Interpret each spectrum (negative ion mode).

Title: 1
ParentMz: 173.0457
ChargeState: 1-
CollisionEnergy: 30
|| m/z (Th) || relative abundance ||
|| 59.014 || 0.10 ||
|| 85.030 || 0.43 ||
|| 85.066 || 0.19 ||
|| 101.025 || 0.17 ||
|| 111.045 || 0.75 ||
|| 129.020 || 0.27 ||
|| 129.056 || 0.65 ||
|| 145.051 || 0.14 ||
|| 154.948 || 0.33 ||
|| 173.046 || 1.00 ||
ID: Composition C7H9O5-; not identified further. May be an in-source fragment. Estimated probability 1.00. RT = 7.1 min.
Assigned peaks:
  173.046 = C7H9O5- precursor
  145.051 = C6H9O4- (CO lost)
  129.056 = C6H9O3- (CO2 lost)
  129.020 = C5H5O4- (C2H4O lost)
  111.045 = C6H7O2- (CH2O3 lost)
  101.025 = C4H5O3- (C3H4O2 lost)
  85.066 = C5H9O- (C2O4 lost)
  85.030 = C4H5O2- (C3H4O3 lost)
  59.014 = C2H3O2-

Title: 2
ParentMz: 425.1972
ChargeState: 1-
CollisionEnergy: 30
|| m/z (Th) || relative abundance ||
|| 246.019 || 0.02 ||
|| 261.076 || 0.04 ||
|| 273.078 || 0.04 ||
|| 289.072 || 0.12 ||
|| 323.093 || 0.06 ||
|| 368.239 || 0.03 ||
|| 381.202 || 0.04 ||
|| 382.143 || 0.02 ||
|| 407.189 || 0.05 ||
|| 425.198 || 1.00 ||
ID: Composition C25H29O6-; not identified further. Estimated probability 0.99. RT = 6.9 min.
Assigned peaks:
  425.198 = C25H29O6- precursor
  407.189 = C25H27O5- (H2O lost)
  382.143 = C22H22O6-•
  323.093 = C19H15O5-
  289.072 = C15H13O6-
  273.078 = C15H13O5-
  261.076 = C14H13O5-

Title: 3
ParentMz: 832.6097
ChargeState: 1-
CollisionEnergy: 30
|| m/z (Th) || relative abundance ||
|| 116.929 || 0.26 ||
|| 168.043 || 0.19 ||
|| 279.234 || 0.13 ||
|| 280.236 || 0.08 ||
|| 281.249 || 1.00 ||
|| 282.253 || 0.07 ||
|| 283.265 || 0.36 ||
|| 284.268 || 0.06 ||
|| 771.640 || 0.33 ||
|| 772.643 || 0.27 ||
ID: [M+HCOO]- of PC 36:1, C44H86NO8P. Estimated probability 0.96. RT = 7.1 min.
Assigned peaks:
  283.265 = C18H35O2-
  281.249 = C18H33O2-
  279.234 = C18H31O2-
  168.043 = C4H11NO4P-

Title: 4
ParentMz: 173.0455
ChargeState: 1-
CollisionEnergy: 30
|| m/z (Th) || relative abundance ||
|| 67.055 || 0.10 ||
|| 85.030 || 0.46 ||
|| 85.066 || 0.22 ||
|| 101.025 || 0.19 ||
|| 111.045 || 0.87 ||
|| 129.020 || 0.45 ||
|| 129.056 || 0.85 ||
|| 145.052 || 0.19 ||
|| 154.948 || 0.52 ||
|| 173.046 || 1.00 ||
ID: Likely formula C7H10O5 ([M-H]-, ion C7H9O5-). Estimated probability 0.98. RT = 7.0 min.
Assigned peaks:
  173.046 = C7H9O5- precursor
  145.052 = C6H9O4- (CO lost)
  129.056 = C6H9O3- (CO2 lost)
  129.020 = C5H5O4- (C2H4O lost)
  111.045 = C6H7O2- (CH2O3 lost)
  101.025 = C4H5O3- (C3H4O2 lost)
  85.066 = C5H9O- (C2O4 lost)
  85.030 = C4H5O2- (C3H4O3 lost)
  67.055 = C5H7-
Ranked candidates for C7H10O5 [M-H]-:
  2-Oxoheptanedioic acid, O=C(O)CCCCC(=O)C(=O)O: 30%
  C=C(C(=O)O)C(O)CCC(=O)O (in silico): 5%
  2-(2-oxoethyl)pentanedioic acid, O=CCC(CCC(=O)O)C(=O)O: 4%
  O=C(O)CCC1OC(=O)CC1O (in silico): 3%
  something else: 58%

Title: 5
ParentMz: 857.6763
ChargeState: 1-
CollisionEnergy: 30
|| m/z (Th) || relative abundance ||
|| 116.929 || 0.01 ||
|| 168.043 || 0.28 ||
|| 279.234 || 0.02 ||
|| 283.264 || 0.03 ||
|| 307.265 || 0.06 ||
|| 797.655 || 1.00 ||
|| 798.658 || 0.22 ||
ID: Lipid: SM 42:2;O2 (C47H93N2O6P, [M+HCOO]-). Only the total of carbons and double bonds is known. RT = 6.9 min.
Assigned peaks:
  797.655 = C46H90N2O6P- (C2H4O2 lost)
  307.265 = C20H35O2-
  168.043 = C4H11NO4P-

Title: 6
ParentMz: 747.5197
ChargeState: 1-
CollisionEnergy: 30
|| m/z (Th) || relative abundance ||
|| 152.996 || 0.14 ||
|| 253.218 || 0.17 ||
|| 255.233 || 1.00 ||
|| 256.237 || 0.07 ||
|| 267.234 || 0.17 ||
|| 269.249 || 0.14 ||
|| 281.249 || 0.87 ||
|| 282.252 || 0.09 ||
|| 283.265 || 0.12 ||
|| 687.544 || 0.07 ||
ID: phosphatidylglycerol (or its isomer BMP); PG 16:0_18:1; C40H77O10P; [M-H]-. Double-bond positions are not determined. RT = 7.0 min.
Assigned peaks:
  283.265 = C18H35O2-
  281.249 = C18H33O2-
  269.249 = C17H33O2-
  267.234 = C17H31O2-
  255.233 = C16H31O2-
  253.218 = C16H29O2-
  152.996 = C3H6O5P-

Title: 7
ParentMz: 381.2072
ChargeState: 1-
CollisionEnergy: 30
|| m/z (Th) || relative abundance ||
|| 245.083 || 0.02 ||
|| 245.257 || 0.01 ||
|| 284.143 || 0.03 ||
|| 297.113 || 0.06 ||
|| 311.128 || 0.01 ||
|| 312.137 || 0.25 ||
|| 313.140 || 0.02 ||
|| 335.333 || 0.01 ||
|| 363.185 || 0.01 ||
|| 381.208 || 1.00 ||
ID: Likely formula C24H30O4 ([M-H]-, ion C24H29O4-). Estimated probability 0.97. RT = 7.1 min.
Assigned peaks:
  381.208 = C24H29O4- precursor
  312.137 = C19H20O4-•
  297.113 = C18H17O4- (C6H12 lost)
  284.143 = C18H20O3-•
  245.083 = C14H13O4-

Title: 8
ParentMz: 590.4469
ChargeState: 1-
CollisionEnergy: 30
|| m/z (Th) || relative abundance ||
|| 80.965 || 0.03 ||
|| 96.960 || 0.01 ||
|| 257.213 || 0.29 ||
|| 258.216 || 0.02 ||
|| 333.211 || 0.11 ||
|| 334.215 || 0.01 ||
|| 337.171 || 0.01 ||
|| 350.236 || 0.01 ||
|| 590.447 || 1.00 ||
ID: Composition C32H64NO6S-; not identified further. Estimated probability 0.97. RT = 7.0 min.
Assigned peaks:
  590.447 = C32H64NO6S- precursor
  350.236 = C17H36NO4S-
  333.211 = C17H33O4S-
  257.213 = C15H29O3-
  96.960 = HO4S-
  80.965 = HO3S-

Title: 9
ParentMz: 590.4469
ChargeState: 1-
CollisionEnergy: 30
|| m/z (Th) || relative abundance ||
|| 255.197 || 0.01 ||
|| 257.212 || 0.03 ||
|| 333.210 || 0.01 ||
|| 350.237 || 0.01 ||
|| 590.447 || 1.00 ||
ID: Likely formula C32H65NO6S ([M-H]-, ion C32H64NO6S-). Estimated probability 0.93. RT = 7.0 min.
Assigned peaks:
  590.447 = C32H64NO6S- precursor
  350.237 = C17H36NO4S-
  257.212 = C15H29O3-
  255.197 = C15H27O3-
Ranked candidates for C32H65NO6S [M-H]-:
  CC(C)CCCCCCCCCCCC(O)C(CS(=O)(=O)O)NC(=O)C(O)CCCCCCCCCCC(C)C: 46%
  CCCCCCCCCCCCCCC(O)C(CS(=O)(=O)O)NC(=O)C(O)CCCCCCCCCCCCC: 22%
  something else: 32%

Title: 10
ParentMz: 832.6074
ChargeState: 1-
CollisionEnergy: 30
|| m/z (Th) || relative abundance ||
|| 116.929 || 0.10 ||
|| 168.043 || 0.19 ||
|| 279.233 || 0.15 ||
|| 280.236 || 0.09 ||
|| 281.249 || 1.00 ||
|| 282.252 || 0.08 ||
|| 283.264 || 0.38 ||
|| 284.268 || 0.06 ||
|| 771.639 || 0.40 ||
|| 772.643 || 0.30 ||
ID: [M+HCOO]- of PC 36:1, C44H86NO8P. Estimated probability 0.98. RT = 6.9 min.
Assigned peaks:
  283.264 = C18H35O2-
  281.249 = C18H33O2-
  279.233 = C18H31O2-
  168.043 = C4H11NO4P-

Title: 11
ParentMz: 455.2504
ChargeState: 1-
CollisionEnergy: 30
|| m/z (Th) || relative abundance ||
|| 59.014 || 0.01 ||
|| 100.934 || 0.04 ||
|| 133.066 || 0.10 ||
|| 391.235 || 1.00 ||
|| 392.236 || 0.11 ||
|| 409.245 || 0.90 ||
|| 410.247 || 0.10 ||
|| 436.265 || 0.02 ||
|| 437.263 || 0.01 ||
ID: Level 4: C20H39O11-. RT = 7.1 min.
Assigned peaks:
  409.245 = C19H37O9- (CH2O2 lost)
  391.235 = C19H35O8- (CH2O2 + H2O lost)
  133.066 = C9H9O-

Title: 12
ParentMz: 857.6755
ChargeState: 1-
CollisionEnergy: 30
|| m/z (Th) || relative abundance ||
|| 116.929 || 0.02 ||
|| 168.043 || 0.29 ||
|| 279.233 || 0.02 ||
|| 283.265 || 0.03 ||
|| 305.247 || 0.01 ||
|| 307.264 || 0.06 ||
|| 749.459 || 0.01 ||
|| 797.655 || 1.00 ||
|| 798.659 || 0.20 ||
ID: [M+HCOO]- of SM 42:2;O2, C47H93N2O6P (rule-based lipid annotation). RT = 7.0 min.
Assigned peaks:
  797.655 = C46H90N2O6P- (C2H4O2 lost)
  307.264 = C20H35O2-
  168.043 = C4H11NO4P-

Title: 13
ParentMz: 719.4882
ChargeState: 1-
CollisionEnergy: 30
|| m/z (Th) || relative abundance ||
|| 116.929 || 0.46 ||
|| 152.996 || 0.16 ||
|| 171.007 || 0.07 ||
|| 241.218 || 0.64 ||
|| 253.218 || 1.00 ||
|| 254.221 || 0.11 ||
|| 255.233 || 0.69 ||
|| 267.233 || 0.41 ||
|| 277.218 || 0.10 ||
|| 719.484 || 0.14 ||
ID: Level 3: PG 32:1 | C38H73O10P | [M-H]-. RT = 7.0 min.
Assigned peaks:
  719.484 = C38H72O10P- precursor
  277.218 = C18H29O2-
  267.233 = C17H31O2-
  255.233 = C16H31O2-
  253.218 = C16H29O2-
  241.218 = C15H29O2-
  171.007 = C3H8O6P-
  152.996 = C3H6O5P-

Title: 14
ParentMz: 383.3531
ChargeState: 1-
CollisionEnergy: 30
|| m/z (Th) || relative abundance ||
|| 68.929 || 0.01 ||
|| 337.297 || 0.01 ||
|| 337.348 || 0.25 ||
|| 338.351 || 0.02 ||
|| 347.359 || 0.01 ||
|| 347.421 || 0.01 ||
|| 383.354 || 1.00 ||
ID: Composition C24H47O3-; not identified further. Estimated probability 1.00. RT = 7.1 min.
Assigned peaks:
  383.354 = C24H47O3- precursor
  337.348 = C23H45O- (CH2O2 lost)

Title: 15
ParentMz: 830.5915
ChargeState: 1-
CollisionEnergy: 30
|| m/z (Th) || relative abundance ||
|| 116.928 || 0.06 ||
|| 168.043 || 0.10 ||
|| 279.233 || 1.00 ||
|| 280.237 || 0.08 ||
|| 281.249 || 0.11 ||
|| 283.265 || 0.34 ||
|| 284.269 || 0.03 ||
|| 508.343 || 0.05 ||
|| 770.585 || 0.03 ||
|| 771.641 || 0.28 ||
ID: Composition C45H85NO10P-; not identified further. Estimated probability 0.99. RT = 6.9 min.
Assigned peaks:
  508.343 = C25H51NO7P-
  283.265 = C18H35O2-
  281.249 = C18H33O2-
  279.233 = C18H31O2-
  168.043 = C4H11NO4P-

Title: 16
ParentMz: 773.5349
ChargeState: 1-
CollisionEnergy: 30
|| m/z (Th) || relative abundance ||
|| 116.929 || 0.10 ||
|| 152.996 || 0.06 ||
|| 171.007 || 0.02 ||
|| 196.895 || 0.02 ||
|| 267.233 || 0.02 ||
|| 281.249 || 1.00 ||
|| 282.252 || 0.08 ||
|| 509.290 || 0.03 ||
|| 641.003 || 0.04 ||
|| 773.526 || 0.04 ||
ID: phosphatidylglycerol (or its isomer BMP); PG 18:1_18:1; C42H79O10P; [M-H]-. RT = 7.0 min.
Assigned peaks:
  281.249 = C18H33O2-
  152.996 = C3H6O5P-

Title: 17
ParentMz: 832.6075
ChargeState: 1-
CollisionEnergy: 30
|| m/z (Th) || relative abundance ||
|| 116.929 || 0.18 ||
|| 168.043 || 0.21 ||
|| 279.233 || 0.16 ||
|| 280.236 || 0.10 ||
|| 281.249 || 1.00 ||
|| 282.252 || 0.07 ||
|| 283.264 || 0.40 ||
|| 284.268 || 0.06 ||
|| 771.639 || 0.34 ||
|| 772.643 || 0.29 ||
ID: [M+HCOO]- of PC 36:1, C44H86NO8P. Estimated probability 0.97. RT = 7.0 min.
Assigned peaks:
  283.264 = C18H35O2-
  281.249 = C18H33O2-
  279.233 = C18H31O2-
  168.043 = C4H11NO4P-

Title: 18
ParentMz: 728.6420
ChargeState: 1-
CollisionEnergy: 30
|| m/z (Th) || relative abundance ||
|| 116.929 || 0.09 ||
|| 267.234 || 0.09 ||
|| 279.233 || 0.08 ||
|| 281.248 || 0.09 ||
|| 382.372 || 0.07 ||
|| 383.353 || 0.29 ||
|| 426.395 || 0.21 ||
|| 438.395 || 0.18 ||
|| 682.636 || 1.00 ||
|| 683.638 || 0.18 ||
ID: Composition C43H86NO7-; not identified further. Likely class: Sphingolipids. Estimated probability 0.98. RT = 7.1 min.
Assigned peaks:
  682.636 = C42H84NO5- (CH2O2 lost)
  438.395 = C27H52NO3-
  426.395 = C26H52NO3-
  383.353 = C24H47O3-
  279.233 = C18H31O2-
  267.234 = C17H31O2-

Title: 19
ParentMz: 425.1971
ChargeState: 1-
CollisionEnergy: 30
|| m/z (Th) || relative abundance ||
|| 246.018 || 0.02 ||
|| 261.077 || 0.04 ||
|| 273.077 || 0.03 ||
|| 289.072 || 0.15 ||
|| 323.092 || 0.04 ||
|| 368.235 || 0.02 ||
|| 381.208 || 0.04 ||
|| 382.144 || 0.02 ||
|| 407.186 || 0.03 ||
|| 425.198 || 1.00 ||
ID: Composition C25H29O6-; not identified further. Estimated probability 1.00. RT = 7.0 min.
Assigned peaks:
  425.198 = C25H29O6- precursor
  407.186 = C25H27O5- (H2O lost)
  382.144 = C22H22O6-•
  381.208 = C24H29O4- (CO2 lost)
  323.092 = C19H15O5-
  289.072 = C15H13O6-
  273.077 = C15H13O5-
  261.077 = C14H13O5-

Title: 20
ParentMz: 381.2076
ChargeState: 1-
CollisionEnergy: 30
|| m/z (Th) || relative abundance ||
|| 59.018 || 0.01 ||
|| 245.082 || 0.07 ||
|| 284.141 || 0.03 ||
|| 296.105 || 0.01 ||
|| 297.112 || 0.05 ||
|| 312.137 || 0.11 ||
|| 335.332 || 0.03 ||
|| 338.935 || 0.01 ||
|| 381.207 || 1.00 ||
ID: Likely formula C24H30O4 ([M-H]-, ion C24H29O4-). Estimated probability 0.95. RT = 7.0 min.
Assigned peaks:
  381.207 = C24H29O4- precursor
  312.137 = C19H20O4-•
  296.105 = C18H16O4-•
  284.141 = C18H20O3-•
  245.082 = C14H13O4-

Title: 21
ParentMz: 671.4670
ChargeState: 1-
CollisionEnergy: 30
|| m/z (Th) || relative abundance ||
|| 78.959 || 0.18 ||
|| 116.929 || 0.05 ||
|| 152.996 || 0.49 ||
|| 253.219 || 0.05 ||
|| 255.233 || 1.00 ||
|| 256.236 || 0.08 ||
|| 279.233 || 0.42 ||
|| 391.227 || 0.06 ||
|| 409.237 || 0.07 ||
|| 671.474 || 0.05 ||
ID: Lipid: PA 16:0_18:2 (C37H69O8P, [M-H]-). RT = 7.0 min.
Assigned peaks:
  671.474 = C37H68O8P- precursor
  409.237 = C19H38O7P-
  391.227 = C19H36O6P-
  279.233 = C18H31O2-
  255.233 = C16H31O2-
  152.996 = C3H6O5P-
  78.959 = O3P-

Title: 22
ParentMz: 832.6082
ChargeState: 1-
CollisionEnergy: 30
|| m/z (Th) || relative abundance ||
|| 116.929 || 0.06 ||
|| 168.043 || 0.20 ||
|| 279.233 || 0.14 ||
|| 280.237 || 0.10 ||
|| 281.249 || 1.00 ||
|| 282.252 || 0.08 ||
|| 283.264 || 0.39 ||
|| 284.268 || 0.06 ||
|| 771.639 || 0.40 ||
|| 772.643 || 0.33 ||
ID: [M+HCOO]- of PC 36:1, C44H86NO8P. Estimated probability 0.98. RT = 6.9 min.
Assigned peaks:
  283.264 = C18H35O2-
  281.249 = C18H33O2-
  279.233 = C18H31O2-
  168.043 = C4H11NO4P-

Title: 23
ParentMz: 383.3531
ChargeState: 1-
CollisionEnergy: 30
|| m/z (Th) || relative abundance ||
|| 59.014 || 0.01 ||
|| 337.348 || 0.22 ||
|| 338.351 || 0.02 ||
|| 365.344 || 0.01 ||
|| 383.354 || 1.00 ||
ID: Composition C24H47O3-; not identified further. Estimated probability 1.00. RT = 7.0 min.
Assigned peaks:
  383.354 = C24H47O3- precursor
  337.348 = C23H45O- (CH2O2 lost)

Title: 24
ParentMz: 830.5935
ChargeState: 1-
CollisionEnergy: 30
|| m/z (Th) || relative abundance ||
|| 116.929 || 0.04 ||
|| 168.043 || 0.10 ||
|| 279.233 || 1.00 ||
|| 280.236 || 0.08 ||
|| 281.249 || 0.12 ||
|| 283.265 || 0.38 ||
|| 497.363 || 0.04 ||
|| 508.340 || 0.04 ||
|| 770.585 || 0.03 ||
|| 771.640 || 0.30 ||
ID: Composition C45H85NO10P-; not identified further. Likely class: Glycerophospholipids. Estimated probability 0.99. RT = 6.9 min.
Assigned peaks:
  283.265 = C18H35O2-
  281.249 = C18H33O2-
  279.233 = C18H31O2-
  168.043 = C4H11NO4P-

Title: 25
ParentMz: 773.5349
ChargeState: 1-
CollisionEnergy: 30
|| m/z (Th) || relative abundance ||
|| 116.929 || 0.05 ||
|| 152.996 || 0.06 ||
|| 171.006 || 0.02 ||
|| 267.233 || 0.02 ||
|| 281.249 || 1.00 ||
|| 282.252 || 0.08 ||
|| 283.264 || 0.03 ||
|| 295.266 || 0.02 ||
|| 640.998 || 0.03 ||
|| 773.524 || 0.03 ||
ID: [M-H]- of PG 18:1_18:1, C42H79O10P (rule-based lipid annotation). RT = 6.9 min.
Assigned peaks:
  281.249 = C18H33O2-
  152.996 = C3H6O5P-

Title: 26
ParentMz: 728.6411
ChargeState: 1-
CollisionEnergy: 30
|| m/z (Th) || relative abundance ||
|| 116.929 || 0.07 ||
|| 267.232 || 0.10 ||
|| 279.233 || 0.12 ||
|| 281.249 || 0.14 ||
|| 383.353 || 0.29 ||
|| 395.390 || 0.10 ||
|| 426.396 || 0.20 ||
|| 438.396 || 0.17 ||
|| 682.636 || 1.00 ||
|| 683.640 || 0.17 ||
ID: Composition C43H86NO7-; not identified further. Estimated probability 1.00. RT = 6.9 min.
Assigned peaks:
  682.636 = C42H84NO5- (CH2O2 lost)
  438.396 = C27H52NO3-
  426.396 = C26H52NO3-
  395.390 = C26H51O2-
  383.353 = C24H47O3-
  281.249 = C18H33O2-
  279.233 = C18H31O2-

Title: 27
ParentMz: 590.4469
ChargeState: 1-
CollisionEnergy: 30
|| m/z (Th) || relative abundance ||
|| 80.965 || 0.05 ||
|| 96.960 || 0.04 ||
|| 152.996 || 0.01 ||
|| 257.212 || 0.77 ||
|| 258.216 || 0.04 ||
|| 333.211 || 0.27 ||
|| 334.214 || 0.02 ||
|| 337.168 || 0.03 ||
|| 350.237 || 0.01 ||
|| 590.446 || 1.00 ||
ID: Likely formula C32H65NO6S ([M-H]-, ion C32H64NO6S-). Estimated probability 0.96. RT = 7.0 min.
Assigned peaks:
  590.446 = C32H64NO6S- precursor
  333.211 = C17H33O4S-
  257.212 = C15H29O3-
  96.960 = HO4S-
  80.965 = HO3S-
Ranked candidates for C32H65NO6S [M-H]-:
  CC(C)CCCCCCCCCCCC(O)C(CS(=O)(=O)O)NC(=O)C(O)CCCCCCCCCCC(C)C: 46%
  CCCCCCCCCCCCCCC(O)C(CS(=O)(=O)O)NC(=O)C(O)CCCCCCCCCCCCC: 22%
  something else: 32%

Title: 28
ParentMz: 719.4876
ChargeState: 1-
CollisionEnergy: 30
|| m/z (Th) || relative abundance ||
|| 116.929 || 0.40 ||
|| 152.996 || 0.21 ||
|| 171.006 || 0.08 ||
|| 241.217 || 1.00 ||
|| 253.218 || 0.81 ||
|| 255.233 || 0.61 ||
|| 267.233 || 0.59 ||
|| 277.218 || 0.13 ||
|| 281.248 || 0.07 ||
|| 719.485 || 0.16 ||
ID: Fragments are those of a phosphatidylglycerol (or its isomer BMP). Mass fits PG 32:1, C38H73O10P, as [M-H]-. RT = 6.9 min.
Assigned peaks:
  719.485 = C38H72O10P- precursor
  281.248 = C18H33O2-
  277.218 = C18H29O2-
  267.233 = C17H31O2-
  255.233 = C16H31O2-
  253.218 = C16H29O2-
  241.217 = C15H29O2-
  171.006 = C3H8O6P-
  152.996 = C3H6O5P-

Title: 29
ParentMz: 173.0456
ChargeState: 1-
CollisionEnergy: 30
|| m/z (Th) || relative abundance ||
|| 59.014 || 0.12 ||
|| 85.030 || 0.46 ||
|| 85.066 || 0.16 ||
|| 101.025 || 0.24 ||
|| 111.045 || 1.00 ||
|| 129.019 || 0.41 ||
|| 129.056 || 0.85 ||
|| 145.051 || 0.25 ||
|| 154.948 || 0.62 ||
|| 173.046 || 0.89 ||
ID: Likely formula C7H10O5 ([M-H]-, ion C7H9O5-). Estimated probability 0.99. RT = 6.9 min.
Assigned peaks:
  173.046 = C7H9O5- precursor
  145.051 = C6H9O4- (CO lost)
  129.056 = C6H9O3- (CO2 lost)
  129.019 = C5H5O4- (C2H4O lost)
  111.045 = C6H7O2- (CH2O3 lost)
  101.025 = C4H5O3- (C3H4O2 lost)
  85.066 = C5H9O- (C2O4 lost)
  85.030 = C4H5O2- (C3H4O3 lost)
  59.014 = C2H3O2-
Ranked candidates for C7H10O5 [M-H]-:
  2-Oxoheptanedioic acid, O=C(O)CCCCC(=O)C(=O)O: 30%
  C=C(C(=O)O)C(O)CCC(=O)O (in silico): 5%
  2-(2-oxoethyl)pentanedioic acid, O=CCC(CCC(=O)O)C(=O)O: 4%
  O=C(O)CCC1OC(=O)CC1O (in silico): 3%
  something else: 58%

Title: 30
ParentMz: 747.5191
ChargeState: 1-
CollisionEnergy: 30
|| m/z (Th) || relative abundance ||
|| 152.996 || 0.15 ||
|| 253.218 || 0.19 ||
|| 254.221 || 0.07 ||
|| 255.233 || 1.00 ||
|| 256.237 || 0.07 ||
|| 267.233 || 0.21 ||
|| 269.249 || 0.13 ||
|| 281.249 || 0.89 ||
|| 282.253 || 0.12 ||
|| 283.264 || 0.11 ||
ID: Lipid: PG 16:0_18:1 (C40H77O10P, [M-H]-). RT = 7.1 min.
Assigned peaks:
  283.264 = C18H35O2-
  281.249 = C18H33O2-
  269.249 = C17H33O2-
  267.233 = C17H31O2-
  255.233 = C16H31O2-
  253.218 = C16H29O2-
  152.996 = C3H6O5P-

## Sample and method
Acquired on: Thermo Orbitrap Exploris 120
Preparation in this study: Milk culture extracted with methanol and methyl tert-butyl ether, filtered 0.22 um; reversed-phase UHPLC (HSS T3) on Orbitrap, full scan m/z 70-1050, positive and negative ESI; Compound Discoverer.
Sample: group: thermophile; strain: isolate ER1; material: sterilized milk culture; treatment: thermophilic isolate inoculated, 55 C for 48 hours; method: negative ion mode
Title: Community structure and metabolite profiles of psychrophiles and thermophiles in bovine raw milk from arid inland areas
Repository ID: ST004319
